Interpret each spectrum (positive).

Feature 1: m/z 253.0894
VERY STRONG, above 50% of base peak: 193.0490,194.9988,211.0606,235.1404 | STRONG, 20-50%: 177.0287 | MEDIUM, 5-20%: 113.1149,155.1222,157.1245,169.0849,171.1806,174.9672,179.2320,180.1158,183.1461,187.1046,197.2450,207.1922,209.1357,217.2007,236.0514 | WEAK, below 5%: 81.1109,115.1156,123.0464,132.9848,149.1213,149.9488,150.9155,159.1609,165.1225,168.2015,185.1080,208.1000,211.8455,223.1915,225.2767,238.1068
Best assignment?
No annotation. Retention time: 1734 s.

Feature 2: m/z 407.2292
VERY STRONG, above 50% of base peak: 111.1169 [C8H15+],136.9726 [C3H5O2S2+] | STRONG, 20-50%: 182.9780 [C4H7O4S2+] | MEDIUM, 5-20%: 108.9777 [C2H5OS2+],164.9674 [C4H5O3S2+],295.1031 [C12H23O4S2+] | WEAK, below 5%: 106.9621 [C2H3OS2+],249.0980,304.9474
Identity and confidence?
C20H39O4S2+; most likely C20H38O4S2 as [M+H]+. No structure assigned. Confidence 0.97. Retention time: 1645 s.
Structure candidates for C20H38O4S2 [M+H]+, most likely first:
  0.14 CCCCC(CC)COC(=O)CSSCC(=O)OCC(CC)CCCC
  0.12 CC(C)CCCCCOC(=O)CSSCC(=O)OCCCCCC(C)C
  0.06 octyl 2-[(2-octoxy-2-oxoethyl)disulfanyl]acetate, CCCCCCCCOC(=O)CSSCC(=O)OCCCCCCCC
  0.68 something else

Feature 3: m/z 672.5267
VERY STRONG, above 50% of base peak: 133.0860 [C6H13O3+] | STRONG, 20-50%: 177.1121 [C8H17O4+] | MEDIUM, 5-20%: 97.1013 [C7H13+],117.0911 [C6H13O2+] | WEAK, below 5%: 111.1169 [C8H15+],131.0703 [C6H11O3+],135.1017,175.0963,221.1388,285.2793
Identity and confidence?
C34H74NO11+; most likely C34H70O11 as [M+NH4]+. No structure assigned. Likely class: Organooxygen compounds. Confidence 0.96. Retention time: 1230 s.
Structure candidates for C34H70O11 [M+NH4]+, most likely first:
  0.49 CCCCCCCCCCCCCCOCCOCCOCCOCCOCCOCCOCCOCCOCCOCCO
  0.51 something else

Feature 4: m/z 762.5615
VERY STRONG, above 50% of base peak: 184.0733 [C5H15NO4P+] | STRONG, 20-50%: 339.2894 [C21H39O3+],603.5347 [C39H71O4+],621.5452 [C39H73O5+] | MEDIUM, 5-20%: 95.0858 [C7H11+],109.1014 [C8H13+],121.1013 [C9H13+],135.1169 [C10H15+],185.0769,247.2423 [C18H31+],265.2526 [C18H33O+] | WEAK, below 5%: 97.1014 [C7H13+],111.1171,124.9998,149.1325,163.1484,186.0774,308.2947
Identity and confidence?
The ion is C41H81NO9P+. Likely class: Glycerophospholipids. Confidence 0.96. Retention time: 2597 s.

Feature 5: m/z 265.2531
VERY STRONG, above 50% of base peak: 265.2524 [precursor] | MEDIUM, 5-20%: 97.1013 [C7H13+],135.1169 [C10H15+],222.9765,223.9780,247.2421 [C18H31+ (loss of H2O)] | WEAK, below 5%: 95.0858 [C7H11+],97.0650 [C6H9O+],99.0807,107.0859 [C8H11+],109.1013 [C8H13+],111.0805 [C7H11O+],111.1169 [C8H15+],113.0960 [C7H13O+],121.1013 [C9H13+],123.1168 [C9H15+],125.0962 [C8H13O+],125.1326 [C9H17+],127.1116 [C8H15O+],137.1326 [C10H17+],139.1117 [C9H15O+],141.1275,149.1325 [C11H17+],151.1480 [C11H19+],153.1276 [C10H17O+],155.1428 [C10H19O+],163.1481 [C12H19+],165.1637 [C12H21+],177.1635 [C13H21+ (loss of C5H12O)],181.1583,191.1793 [C14H23+ (loss of C4H10O)],224.9790
Annotation?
The ion is C18H33O+. Likely class: Fatty Acyls. Confidence 1.00. Retention time: 1386 s.

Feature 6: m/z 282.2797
VERY STRONG, above 50% of base peak: 282.2790 [precursor] | MEDIUM, 5-20%: 200.2007 [C12H26NO+ (loss of C6H10)],252.2685 [C17H34N+ (loss of CH2O)],264.2684 [C18H34N+ (loss of H2O)] | WEAK, below 5%: 93.0699 [C7H9+],95.0857 [C7H11+],97.0652 [C6H9O+],97.1012 [C7H13+],100.0757 [C5H10NO+],107.0856 [C8H11+],109.1013 [C8H13+],111.1171 [C8H15+],114.0915 [C6H12NO+],121.1012 [C9H13+],123.1168 [C9H15+],135.1169 [C10H15+],149.1329 [C11H17+],163.1492,222.9167,247.2430 [C18H31+ (loss of H2O + NH3)],265.2533 [C18H33O+ (loss of NH3)]
Identity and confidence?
The ion is C18H36NO+. Confidence 1.00. Retention time: 1233 s.

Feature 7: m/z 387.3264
VERY STRONG, above 50% of base peak: 95.0858 [C7H11+],105.0701 [C8H9+],109.1014 [C8H13+] | STRONG, 20-50%: 97.1014 [C7H13+],111.1170 [C8H15+],123.1171 [C9H15+] | MEDIUM, 5-20%: 121.0650 [C8H9O+],137.1327 [C10H17+],151.1483 [C11H19+],249.2585 [C18H33+],267.2686 [C18H35O+] | WEAK, below 5%: 93.0701,99.0807,103.0545,125.1326 [C9H17+],165.1639,179.1796,193.1948,387.3222 [precursor]
Identity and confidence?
The ion is C26H43O2+. Confidence 0.99. Retention time: 2384 s.
Structure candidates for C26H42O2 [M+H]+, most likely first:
  0.39 2-phenylethenyl octadecanoate, CCCCCCCCCCCCCCCCCC(=O)OC=Cc1ccccc1
  0.13 1-Phenyl-1,3-eicosanedione, CCCCCCCCCCCCCCCCCC(=O)CC(=O)c1ccccc1
  0.07 (4-ethenylphenyl) octadecanoate, C=Cc1ccc(OC(=O)CCCCCCCCCCCCCCCCC)cc1
  0.41 something else

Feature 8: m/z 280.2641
VERY STRONG, above 50% of base peak: 263.2370 [C18H31O+ (loss of NH3)],280.2635 [precursor] | STRONG, 20-50%: 245.2264 [C18H29+ (loss of H2O + NH3)] | MEDIUM, 5-20%: 95.0858 [C7H11+],109.1013 [C8H13+],123.1170 [C9H15+],165.1638 [C12H21+] | WEAK, below 5%: 97.1013 [C7H13+],100.0759,111.1171,114.0915 [C6H12NO+],119.0862,121.1013 [C9H13+],128.1071 [C7H14NO+],133.1014,135.1168 [C10H15+],137.1324 [C10H17+],139.1118,142.1228 [C8H16NO+],147.1169 [C11H15+],149.1326 [C11H17+],151.1481 [C11H19+],153.1275,156.1383 [C9H18NO+],161.1325,163.1482 [C12H19+],167.1432,170.1542 [C10H20NO+],175.1482,179.1794 [C13H23+],181.1587,184.1696 [C11H22NO+ (loss of C7H12)],189.1635,198.1850 [C12H24NO+ (loss of C6H10)],210.1842,221.2258
Annotation?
The ion is C18H34NO+. Likely class: Fatty Acyls. Confidence 1.00. Retention time: 1174 s.

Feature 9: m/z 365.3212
VERY STRONG, above 50% of base peak: 365.3204 [precursor] | STRONG, 20-50%: 157.1012 [C12H13+],159.1169 [C12H15+] | WEAK, below 5%: 95.0858 [C7H11+],97.1014,109.1014 [C8H13+],111.1170,123.1170 [C9H15+],137.1325,151.1485,171.1170 [C13H15+],173.1323,183.1168,185.1323 [C14H17+],197.1327 [C15H17+],199.1481,211.1482 [C16H19+],225.1642,239.1791,253.1954 [C19H25+]
Annotation?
Tentative composition C27H41+. Confidence 0.78. Retention time: 2744 s.

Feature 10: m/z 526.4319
VERY STRONG, above 50% of base peak: 133.0861 | STRONG, 20-50%: 106.0501,177.1121,327.2014 [C14H31O8+],341.3051 | MEDIUM, 5-20%: 117.0911 [C6H13O2+],271.2627 [C17H35O2+],509.4059 [C27H57O8+ (loss of NH3)] | WEAK, below 5%: 97.1012,111.1169,155.0102,195.1226,221.1368,239.1506,283.1776,315.2888,354.2988,423.2232
Annotation?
The ion is C27H60NO8+. Likely class: Organooxygen compounds. Confidence 0.98. Retention time: 1172 s.

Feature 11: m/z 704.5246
VERY STRONG, above 50% of base peak: 184.0747 | STRONG, 20-50%: 185.0001 [C7H6O4P+] | MEDIUM, 5-20%: 186.0490,550.5089,648.9919,687.3995,688.9189 | WEAK, below 5%: 469.3513,482.5706,518.3998,565.5878,670.5070
What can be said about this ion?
Lipid: PC 30:1 (C38H74NO8P, [M+H]+). Retention time: 2807 s.

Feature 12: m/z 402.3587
VERY STRONG, above 50% of base peak: 269.2473 [C17H33O2+],402.3579 [precursor] | STRONG, 20-50%: 174.1487 [C9H20NO2+] | MEDIUM, 5-20%: 156.1382 [C9H18NO+],283.2629 [C18H35O2+] | WEAK, below 5%: 384.3481
Best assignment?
C23H48NO4+; most likely C23H47NO4 as [M+H]+. No structure assigned. Confidence 0.96. Retention time: 1460 s.

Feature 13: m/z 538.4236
VERY STRONG, above 50% of base peak: 104.1071 [C5H14NO+] | STRONG, 20-50%: 184.0731 [C5H15NO4P+] | MEDIUM, 5-20%: 124.9998 [C2H6O4P+],167.9796,538.4210 [precursor] | WEAK, below 5%: 149.0446,269.0989,270.1023,477.2717,495.2817
Identity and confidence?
C28H61NO6P+; most likely C28H60NO6P as [M+H]+. No structure assigned. Confidence 0.99. Retention time: 1867 s.

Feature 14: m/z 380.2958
VERY STRONG, above 50% of base peak: 380.2949 [precursor] | MEDIUM, 5-20%: 268.1698 [C18H22NO+],324.2327 [C22H30NO+ (loss of C4H8)] | WEAK, below 5%: 212.1071 [C14H14NO+],321.2105,339.2207
What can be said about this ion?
C26H38NO+; most likely C26H37NO as [M+H]+. No structure assigned. Confidence 0.91. Retention time: 1495 s.
Structure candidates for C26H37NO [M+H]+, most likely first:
  0.22 2-phenyl-N-(2,4,6-tritert-butylphenyl)acetamide, CC(C)(C)c1cc(C(C)(C)C)c(NC(=O)Cc2ccccc2)c(C(C)(C)C)c1
  0.04 Cc1ccc(C(=O)Nc2c(C(C)(C)C)cc(C(C)(C)C)cc2C(C)(C)C)cc1 (in silico)
  0.74 something else

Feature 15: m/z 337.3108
VERY STRONG, above 50% of base peak: 337.3104 [precursor] | MEDIUM, 5-20%: 95.0858 [C7H11+],97.1014 [C7H13+],109.1014 [C8H13+],111.1171 [C8H15+],121.1014 [C9H13+],123.1170 [C9H15+],135.1170 [C10H15+] | WEAK, below 5%: 93.0700 [C7H9+],97.0652 [C6H9O+],105.0698 [C8H9+],107.0857 [C8H11+],109.0651 [C7H9O+],111.0807 [C7H11O+],119.0857 [C9H11+],123.0807 [C8H11O+],125.0962 [C8H13O+],125.1328 [C9H17+],127.0756 [C7H11O2+],133.1012 [C10H13+],137.0963 [C9H13O+],137.1325 [C10H17+],147.1169 [C11H15+],149.1326 [C11H17+],151.1118 [C10H15O+],151.1477 [C11H19+],161.1325 [C12H17+],163.1480 [C12H19+],165.1271 [C11H17O+],175.1481 [C13H19+],177.1640 [C13H21+],189.1640,245.2274,247.2418 [C18H31+ (loss of C4H10O2)],263.2370 [C18H31O+ (loss of C4H10O)],265.2519 [C18H33O+ (loss of C4H8O)]
Which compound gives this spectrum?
C22H41O2+; most likely C22H40O2 as [M+H]+. No structure assigned. Confidence 0.74. Retention time: 2141 s.

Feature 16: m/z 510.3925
VERY STRONG, above 50% of base peak: 104.1071 [C5H14NO+] | STRONG, 20-50%: 510.3898 [precursor] | MEDIUM, 5-20%: 184.0732 [C5H15NO4P+] | WEAK, below 5%: 124.9999 [C2H6O4P+],449.2406
Identity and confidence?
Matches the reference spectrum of LPC O-18:0: C26H56NO6P, ion [M+H]+. Branching and the place of the chain on the backbone are not determined. Class: ether lysophosphatidylcholine. Retention time: 1478 s.

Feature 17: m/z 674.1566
VERY STRONG, above 50% of base peak: 128.0707,210.1486 [C12H20NO2+] | MEDIUM, 5-20%: 100.0758,133.0860 [C6H13O3+],182.1538 [C11H20NO+],547.0551 [C20H19O18+] | WEAK, below 5%: 100.1123,134.0894,177.1122,595.4065
Which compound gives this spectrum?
Formula only (level 4): ion C27H32NO19+; adduct uncertain. Retention time: 1231 s.

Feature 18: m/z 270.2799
VERY STRONG, above 50% of base peak: 270.2792 [precursor] | STRONG, 20-50%: 158.1539 [C9H20NO+] | MEDIUM, 5-20%: 229.9233 | WEAK, below 5%: 239.9188
Which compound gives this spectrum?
The ion is C17H36NO+. Confidence 0.97. Retention time: 1313 s.

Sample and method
Species: Homo sapiens
Mass spectrometer: LTQ Orbitrap Velos
Study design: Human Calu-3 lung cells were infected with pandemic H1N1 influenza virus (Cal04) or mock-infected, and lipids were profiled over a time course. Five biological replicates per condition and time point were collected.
Sample: time: 12 h; treatment: mock infection; strain: Calu-3; method: lipidomics LC-MS/MS, positive mode, C18 column, LTQ Orbitrap Velos; material: cultured lung cells, lipid extract; extract: MPLEx chloroform/methanol, organic phase (lipids)
Project: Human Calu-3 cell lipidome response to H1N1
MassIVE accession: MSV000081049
